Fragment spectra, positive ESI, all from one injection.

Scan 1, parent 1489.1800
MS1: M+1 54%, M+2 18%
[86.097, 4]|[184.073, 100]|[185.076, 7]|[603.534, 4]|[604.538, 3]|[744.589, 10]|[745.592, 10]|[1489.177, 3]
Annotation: Unknown. It comes off at 664 s. CE 25.

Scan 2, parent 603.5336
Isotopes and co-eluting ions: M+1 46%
[81.070, 13] C6H9+|[83.086, 13] C6H11+|[95.086, 17] C7H11+|[97.101, 11] C7H13+|[109.101, 11] C8H13+|[111.117, 6] C8H15+|[121.101, 11] C9H13+|[135.117, 11] C10H15+|[265.252, 17] C18H33O+|[603.534, 100] precursor
Annotation: The ion is C39H71O4+. Confidence 1.00. It comes off at 664 s. CE 25.

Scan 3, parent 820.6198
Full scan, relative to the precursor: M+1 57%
[86.097, 4]|[184.073, 100] C5H15NO4P+|[820.619, 6] precursor
Annotation: Ion C48H87NO7P+, likely [M+H]+ of C48H86NO7P; structure open. Confidence 0.91. It comes off at 664 s. CE 25.

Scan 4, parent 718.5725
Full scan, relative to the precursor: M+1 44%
[86.097, 3]|[184.073, 100] C5H15NO4P+|[577.518, 3]|[718.573, 4] precursor
Annotation: Ion C40H81NO7P+, likely [M+H]+ of C40H80NO7P; structure open. Class: Glycerophospholipids. Confidence 0.96. It comes off at 664 s. CE 25.

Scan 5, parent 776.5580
[86.097, 4]|[184.073, 100] C5H15NO4P+|[185.076, 25]|[186.077, 10]
Annotation: The ion is C45H79NO7P+. Confidence 0.95. It comes off at 664 s. CE 25.

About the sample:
Organism: Homo sapiens
Instrument: ABI Sciex 6600 TripleTOF
Sample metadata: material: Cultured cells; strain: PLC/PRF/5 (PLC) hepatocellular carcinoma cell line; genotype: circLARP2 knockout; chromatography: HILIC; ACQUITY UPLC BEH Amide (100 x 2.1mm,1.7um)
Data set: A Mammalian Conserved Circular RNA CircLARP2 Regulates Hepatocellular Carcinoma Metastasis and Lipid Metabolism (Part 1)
